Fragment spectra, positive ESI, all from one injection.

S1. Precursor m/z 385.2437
70.0673=5.9
72.0819=5.8 (C4H10N+)
84.0450=1.3
84.0824=1.4
86.0975=11.1 (C5H12N+)
110.0716=8.5 (C5H8N3+)
116.0708=50.8 (C5H10NO2+)
117.0721=2.9
127.0866=4.5 (C6H11N2O+)
129.1017=1.3
143.1183=1.3
155.0864=1.5
171.1136=3.5
173.0919=100.0 (C7H13N2O3+)
174.0965=3.9
185.1648=26.9 (C10H21N2O+)
186.1656=4.0
213.1580=8.0
231.1236=7.5 (C11H19O5+)
232.1273=1.6
235.1194=1.3
241.1536=2.1
251.1591=1.6
266.1252=1.6
270.1768=1.7
286.1750=6.7
296.1573=2.6
363.1823=1.2
Assignment: C18H33N4O5+; most likely C18H32N4O5 as [M+H]+. No structure assigned. Class: Polypeptides. (p = 0.99). tR 3.0 min.

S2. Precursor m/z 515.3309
70.0665=2.7
86.0984=6.1
115.0857=3.9
147.0784=2.7
155.1169=3.3
156.1131=4.2 (C7H14N3O+)
158.0917=5.2
175.1204=17.6 (C6H15N4O2+)
176.1249=4.4
183.1115=6.2
199.1842=3.5
200.1396=28.6 (C9H18N3O2+)
228.1363=20.1
228.1816=2.7
244.1279=4.1 (C8H16N6O3+•)
271.1757=18.0 (C10H21N7O2+•)
272.1786=4.1
341.2211=6.9
384.2619=3.1 (C18H34N5O4+)
394.2478=3.1
498.2996=10.4
499.3093=5.5
515.3310=100.0 (precursor)
Assignment: C22H43N8O6+; most likely C22H42N8O6 as [M+H]+. No structure assigned. Class: Polypeptides. (p = 0.97). tR 2.1 min.

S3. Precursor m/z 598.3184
70.0670=6.6
133.0607=3.6
155.0819=4.2 (C7H11N2O2+)
159.0766=4.0
183.1492=46.4 (C10H19N2O+)
184.1523=5.2
211.1443=2.7
213.0870=7.1 (C9H13N2O4+)
228.1343=2.0
230.1131=100.0 (C7H14N6O3+•)
231.1158=11.6
232.1171=1.1
238.1184=2.0
240.1709=6.3 (C12H22N3O2+)
256.1287=37.8
257.1317=5.4
268.1646=1.7
323.2079=1.2
341.2176=41.2 (C15H33O8+)
342.2206=8.3
343.2011=1.1
351.2007=1.3
369.2127=15.0 (C16H33O9+)
370.2154=3.3
438.2710=1.9
440.2503=3.2
466.2657=2.3
598.3179=13.5 (precursor)
Assignment: C26H44N7O9+; most likely C26H43N7O9 as [M+H]+. No structure assigned. (p = 0.97). tR 3.0 min.
Structure candidates for C26H43N7O9 [M+H]+, most likely first: CCC(C)C(NC(=O)C1CCCN1C(=O)CNC(=O)C(N)C(C)O)C(=O)N1CCCC1C(=O)NC(CC(N)=O)C(=O)O (in silico), p=0.15; other, p=0.85

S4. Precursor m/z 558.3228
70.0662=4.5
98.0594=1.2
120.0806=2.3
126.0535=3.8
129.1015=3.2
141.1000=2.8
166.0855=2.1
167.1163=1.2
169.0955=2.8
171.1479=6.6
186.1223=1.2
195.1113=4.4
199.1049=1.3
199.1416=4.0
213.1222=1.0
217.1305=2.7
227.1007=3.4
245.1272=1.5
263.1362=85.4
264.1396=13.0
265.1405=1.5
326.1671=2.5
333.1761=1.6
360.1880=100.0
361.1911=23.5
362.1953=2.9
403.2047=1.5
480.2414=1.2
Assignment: No annotation. tR 4.1 min.

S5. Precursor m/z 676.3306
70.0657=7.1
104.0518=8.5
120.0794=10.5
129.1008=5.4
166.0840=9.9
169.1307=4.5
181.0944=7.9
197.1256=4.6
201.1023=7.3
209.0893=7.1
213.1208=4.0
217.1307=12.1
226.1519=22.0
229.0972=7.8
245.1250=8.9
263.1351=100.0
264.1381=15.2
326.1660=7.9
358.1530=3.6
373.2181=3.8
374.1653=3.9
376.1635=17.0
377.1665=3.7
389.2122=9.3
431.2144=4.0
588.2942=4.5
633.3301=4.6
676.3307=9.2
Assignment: Not annotated. tR 4.4 min.

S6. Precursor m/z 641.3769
84.0814=4.3 (C5H10N+)
110.0720=28.4 (C5H8N3+)
214.1941=4.3
221.1396=29.0
222.1445=5.8
224.1786=8.3
235.1189=18.8
242.1866=5.9 (C12H24N3O2+)
251.1519=15.1 (C12H19N4O2+)
263.1375=43.4 (C10H15N8O+)
264.1405=7.4
279.1454=23.6 (C13H19N4O3+)
280.1477=4.3
334.2222=4.6
335.2581=4.8
351.2499=26.4
352.2533=5.6
361.2354=30.8
362.2233=7.9 (C23H28N3O+)
364.1786=9.0
379.2458=99.8 (C18H31N6O3+)
380.2486=16.5
382.1881=25.8 (C20H24N5O3+)
383.1927=7.1
400.1973=38.9 (C15H26N7O6+)
401.2024=8.4
513.2834=4.3 (C26H37N6O5+)
641.3763=100.0 (precursor)
Assignment: C32H49N8O6+; most likely C32H48N8O6 as [M+H]+. No structure assigned. Class: Polypeptides. (p = 0.90). tR 2.8 min.
Structure candidates for C32H48N8O6 [M+H]+, most likely first: CCC(C)C(NC(=O)C(N)CCCCN)C(=O)NC(Cc1cnc[nH]1)C(=O)N1CCCC1C(=O)NC(Cc1ccccc1)C(=O)O, p=0.21; other, p=0.79

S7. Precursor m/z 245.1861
69.0712=3.8
79.0546=4.4 (C6H7+)
81.0710=20.3 (C6H9+)
82.0749=5.3
84.0820=16.4 (C5H10N+)
85.0297=20.5 (C4H5O2+)
86.0976=92.3 (C5H12N+)
87.0991=4.0
95.0874=4.0
102.0923=100.0 (C5H12NO+)
103.0939=5.4
123.1173=27.7 (C9H15+)
124.1211=5.4
128.1078=11.4 (C7H14NO+)
132.1012=4.6
144.1023=5.2 (C7H14NO2+)
184.1699=3.5
Assignment: C12H25N2O3+; most likely C12H24N2O3 as [M+H]+. No structure assigned. (p = 0.96). tR 1.9 min.

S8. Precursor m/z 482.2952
70.0668=6.1
86.0971=2.4
116.0707=24.7 (C5H10NO2+)
117.0741=1.5
143.1160=1.2
155.0836=1.6
169.1329=100.0
170.1368=12.4
171.1120=2.5
173.0916=56.1
174.0941=5.7
185.1648=4.4 (C10H21N2O+)
197.1277=85.3 (C8H15N5O+•)
198.1313=11.2
213.1595=2.7
241.1533=2.4
254.1467=1.9
270.1797=1.4
286.1751=17.9
287.1785=3.0
296.1596=1.6
310.2119=18.5
311.2153=3.6
339.2356=1.3
367.2321=8.8
368.2354=2.4
385.2427=2.0
482.2953=15.9 (precursor)
Assignment: C23H40N5O6+; most likely C23H39N5O6 as [M+H]+. No structure assigned. Class: Polypeptides. (p = 1.00). tR 3.4 min.
Structure candidates for C23H39N5O6 [M+H]+, most likely first: CC(C)CC(NC(=O)C(NC(=O)C1CCCN1)C(C)C)C(=O)NCC(=O)N1CCCC1C(=O)O (in silico), p=0.15; other, p=0.85

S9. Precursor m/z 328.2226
70.0667=45.4
72.0819=15.6 (C4H10N+)
84.0456=4.2 (C4H6NO+)
84.0816=21.7 (C5H10N+)
104.0547=3.6
110.0712=11.5 (C5H8N3+)
129.1023=92.6 (C6H13N2O+)
130.0865=13.7 (C6H12NO2+)
130.1049=7.6
147.1130=19.0 (C6H15N2O2+)
157.0982=6.3 (C7H13N2O2+)
167.1180=5.2 (C9H15N2O+)
169.1335=100.0 (C9H17N2O+)
170.1362=10.7
183.1492=4.2 (C10H19N2O+)
185.1293=4.8 (C9H17N2O2+)
197.1281=14.5
205.0993=4.0
210.1595=4.2
226.1552=17.6 (C11H20N3O2+)
228.1685=3.9
231.1700=10.6
240.1343=5.6 (C11H18N3O3+)
244.1648=25.7
245.1695=3.9
256.1646=3.9
325.2216=6.1
328.2188=3.8
Assignment: C16H30N3O4+; most likely C16H29N3O4 as [M+H]+. No structure assigned. (p = 0.99). tR 3.1 min.

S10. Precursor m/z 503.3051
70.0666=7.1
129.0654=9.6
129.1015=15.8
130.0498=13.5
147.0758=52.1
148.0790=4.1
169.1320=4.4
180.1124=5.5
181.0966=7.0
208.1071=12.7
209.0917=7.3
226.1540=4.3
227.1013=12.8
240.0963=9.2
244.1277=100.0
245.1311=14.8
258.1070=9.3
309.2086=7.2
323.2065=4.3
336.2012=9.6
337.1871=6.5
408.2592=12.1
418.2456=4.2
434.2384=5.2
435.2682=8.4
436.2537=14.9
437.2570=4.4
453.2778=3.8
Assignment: Not annotated. tR 3.6 min.

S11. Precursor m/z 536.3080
84.0823=24.7
86.0969=10.6 (C5H12N+)
111.0924=3.9
129.1029=100.0 (C6H13N2O+)
130.1058=8.3
147.1127=4.4 (C6H15N2O2+)
215.1394=15.6 (C10H19N2O3+)
216.1445=4.1
240.1351=62.5 (C11H18N3O3+)
241.1291=4.3 (C9H21O7+)
243.1349=13.2 (C11H19N2O4+)
258.1425=11.5 (C6H20N5O6+)
277.1559=21.8 (C15H21N2O3+)
294.1830=56.7 (C15H24N3O3+)
295.1865=15.0
371.2284=4.2
389.2290=4.3 (C18H33N2O7+)
405.2076=4.8
423.2242=18.0 (C20H31N4O6+)
424.2159=3.6
536.3053=30.5 (precursor)
Assignment: C26H42N5O7+; most likely C26H41N5O7 as [M+H]+. No structure assigned. (p = 0.96). tR 2.5 min.

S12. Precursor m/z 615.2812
84.0799=2.1
129.1026=10.0 (C6H13N2O+)
139.0867=2.6
150.0587=14.7 (C5H12NO2S+)
181.0995=7.2
195.1138=4.7 (C10H15N2O2+)
209.0936=8.6 (C10H13N2O3+)
222.1224=5.3
223.1067=2.3
227.1070=2.1
240.1348=16.3 (C11H18N3O3+)
241.1362=3.3
247.1107=100.0
248.1150=11.2
249.1095=7.3
286.1399=6.8
323.1717=2.9
341.1853=2.1
351.1681=12.8
352.1718=3.2
358.1423=3.1
369.1763=19.8
370.1813=5.1
376.1533=4.3
466.2307=7.1
597.2697=2.6
598.2767=2.7
615.2819=42.2 (precursor)
Assignment: C26H43N6O9S+; most likely C26H42N6O9S as [M+H]+. No structure assigned. Class: Polypeptides. (p = 0.94). tR 1.8 min.
Structure candidates for C26H42N6O9S [M+H]+, most likely first: CSCCC(NC(=O)C1CCCN1C(=O)C(CCC(=O)O)NC(=O)C(CCCCN)NC(=O)C1CCC(=O)N1)C(=O)O (in silico), p=0.23; other, p=0.77

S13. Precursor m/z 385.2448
70.0669=6.6
72.0831=14.3
84.0451=2.6
84.0823=6.8
86.0984=4.2
110.0708=7.7 (C5H8N3+)
116.0710=72.4 (C5H10NO2+)
120.0817=5.2 (C8H10N+)
129.1019=9.0 (C6H13N2O+)
130.1043=2.9
143.1145=5.8
147.0755=2.8
171.1498=100.0 (C9H19N2O+)
172.1517=14.4
183.1150=5.0
187.1080=45.8 (C8H15N2O3+)
188.1113=6.0
199.1436=36.6
200.1501=4.0
209.0934=2.9
231.1246=8.1 (C11H19O5+)
246.1607=2.5
254.1593=3.5
270.1826=7.7 (C13H24N3O3+)
305.1377=3.0
335.2188=2.9
Assignment: C18H33N4O5+; most likely C18H32N4O5 as [M+H]+. No structure assigned. Class: Polypeptides. (p = 0.98). tR 1.9 min.
Structure candidates for C18H32N4O5 [M+H]+, most likely first: CC(NC(=O)C(NC(=O)C(N)C(C)C)C(C)C)C(=O)N1CCCC1C(=O)O (in silico), p=0.22; other, p=0.78

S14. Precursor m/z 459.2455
70.0650=5.7 (C4H8N+)
71.0704=4.4
86.0970=9.9 (C5H12N+)
102.0548=4.7 (C4H8NO2+)
170.1165=4.2
197.1351=9.1
203.1036=13.6 (C8H15N2O4+)
215.1388=27.2 (C10H19N2O3+)
217.1186=100.0 (C9H17N2O4+)
218.1194=6.9
240.1341=8.5 (C11H18N3O3+)
373.1896=5.9 (C19H25N4O4+)
Assignment: C20H35N4O8+; most likely C20H34N4O8 as [M+H]+. No structure assigned. Class: Polypeptides. (p = 0.91). tR 1.9 min.
Structure candidates for C20H34N4O8 [M+H]+, most likely first: CCC(C)C(NC(=O)C(N)CCC(=O)O)C(=O)N1CCCC1C(=O)NC(C(=O)O)C(C)O (in silico), p=0.16; CC(C)CC(NC(=O)C(N)CCC(=O)O)C(=O)N1CCCC1C(=O)NC(C(=O)O)C(C)O (in silico), p=0.04; other, p=0.80

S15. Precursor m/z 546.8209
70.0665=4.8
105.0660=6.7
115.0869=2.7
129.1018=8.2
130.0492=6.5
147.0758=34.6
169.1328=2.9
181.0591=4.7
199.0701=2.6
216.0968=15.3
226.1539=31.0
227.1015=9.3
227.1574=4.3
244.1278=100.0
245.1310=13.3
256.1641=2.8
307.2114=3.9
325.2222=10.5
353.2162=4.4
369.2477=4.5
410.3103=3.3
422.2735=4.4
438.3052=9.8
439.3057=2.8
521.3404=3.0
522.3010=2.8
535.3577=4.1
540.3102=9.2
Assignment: Unassigned. tR 3.6 min.

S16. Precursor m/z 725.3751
70.0660=1.8
72.0814=1.4
136.0740=8.7
166.0838=1.2
173.1260=14.7
174.1294=1.3
201.1204=56.0 (C10H15F2N2+)
202.1230=5.7
233.1249=3.5
235.1409=4.4
255.1664=5.0
261.1195=4.5
263.1351=100.0
264.1382=16.5
265.1414=1.8
300.1870=59.8 (C18H23FN3+)
301.1902=9.7
346.1708=1.1
397.2390=1.1
418.2290=1.3
426.1956=26.5
427.1989=7.0
435.2538=4.6
436.2544=1.2
463.2480=10.8
464.2509=2.9
560.3002=1.4
725.3758=3.3 (precursor)
Assignment: Formula C40H46F2N8O3 ([M+H]+), rings plus double bonds: 21. No structure assigned. tR 4.5 min.

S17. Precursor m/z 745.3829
120.0805=8.2 (C8H10N+)
155.0807=14.2 (C5H9N5O+•)
183.1479=17.5
213.0856=4.1
230.1121=100.0
231.1142=13.0
240.0967=4.9
240.1692=19.8 (C10H20N6O+•)
256.1269=5.8 (C6H18N5O6+)
268.1639=9.8
288.1320=7.5
306.1430=5.4 (C10H20N5O6+)
317.1847=5.1
341.2161=14.2
369.2110=12.3 (C21H26FN4O+)
375.2009=3.5
403.1952=10.2
440.2474=5.6
470.2736=5.4
471.2594=4.8
488.2833=43.5
489.2856=12.9
497.2682=11.7
498.2686=14.2
499.2703=3.8
516.2781=44.2
517.2817=13.3
745.3821=50.7 (precursor)
Assignment: Level 4: C39H49FN8O6 | [M+H]+. tR 3.7 min.

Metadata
Source given for the study: food metagenome
MS platform: maXis
Method: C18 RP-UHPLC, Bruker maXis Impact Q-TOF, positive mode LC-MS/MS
Material: food and beverage
Extract: ethanol
Study: Global Foodomics dataset 3500
Accession: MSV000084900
